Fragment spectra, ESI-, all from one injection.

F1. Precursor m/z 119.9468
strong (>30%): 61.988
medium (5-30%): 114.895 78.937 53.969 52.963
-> No confident match or formula. Elutes at 6.9 min. Collision energy 35.

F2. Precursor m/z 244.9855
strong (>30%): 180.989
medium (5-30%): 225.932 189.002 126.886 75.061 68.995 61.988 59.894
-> No annotation. Elutes at 7.5 min. Collision energy 35.

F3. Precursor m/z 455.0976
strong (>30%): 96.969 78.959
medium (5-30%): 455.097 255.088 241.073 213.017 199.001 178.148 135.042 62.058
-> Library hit: flavin mononucleotide; C17H21N4O9P; [M-H]-; Cc1cc2nc3c(=O)[nH]c(=O)nc-3n(CC(O)C(O)C(O)COP(=O)(O)O)c2cc1C. Belongs to Nucleosides, nucleotides, and analogues / Flavin nucleotides. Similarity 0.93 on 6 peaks. Elutes at 6.7 min. Collision energy 35.
Annotated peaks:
  78.959 O3P- metaphosphate
  96.969 H2O4P- dihydrogen phosphate
  199.001 C4H8O7P- (piece *C(O)C(O)C(O)COP(=O)(O)O)
  213.017 C5H10O7P- (piece *CC(O)C(O)C(O)COP(=O)(O)O)
  241.073 C12H9N4O2- (piece *n1c2nc(=O)[nH]c(=O)c-2nc2cc(C)c(C)cc21)
  255.088 C13H11N4O2- (piece *Cn1c2nc(=O)[nH]c(=O)c-2nc2cc(C)c(C)cc21)
  455.097 C17H20N4O9P- (precursor)

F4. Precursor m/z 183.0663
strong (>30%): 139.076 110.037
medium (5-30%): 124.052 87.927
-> C9H11O4-; most likely C9H12O4 as [M-H]-. No structure assigned. Elutes at 6.0 min. Collision energy 35.
Annotated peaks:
  110.037 C6H6O2-•
  124.052 C7H8O2-•
  139.076 C8H11O2-

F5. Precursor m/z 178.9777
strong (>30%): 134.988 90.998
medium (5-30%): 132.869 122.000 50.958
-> Unknown. Elutes at 5.7 min. Collision energy 35.

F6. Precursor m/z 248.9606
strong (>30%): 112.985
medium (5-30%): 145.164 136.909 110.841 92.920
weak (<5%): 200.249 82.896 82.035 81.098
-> No annotation. Elutes at 7.2 min. Collision energy 35.

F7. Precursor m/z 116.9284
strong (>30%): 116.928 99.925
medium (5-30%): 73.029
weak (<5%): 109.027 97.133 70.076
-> Unknown. Elutes at 5.9 min. Collision energy 35.

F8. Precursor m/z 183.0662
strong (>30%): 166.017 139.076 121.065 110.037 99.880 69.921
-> C9H11O4-; most likely C9H12O4 as [M-H]-. No structure assigned. Elutes at 6.2 min. Collision energy 35.
Annotated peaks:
  110.037 C6H6O2-•
  121.065 C8H9O-
  139.076 C8H11O2-

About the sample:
Source: Vibrio cholerae
Mass spectrometer: Thermo Fusion Orbitrap
Material: bacterial cells
Method: rp neg
Strain: N16961 background
Run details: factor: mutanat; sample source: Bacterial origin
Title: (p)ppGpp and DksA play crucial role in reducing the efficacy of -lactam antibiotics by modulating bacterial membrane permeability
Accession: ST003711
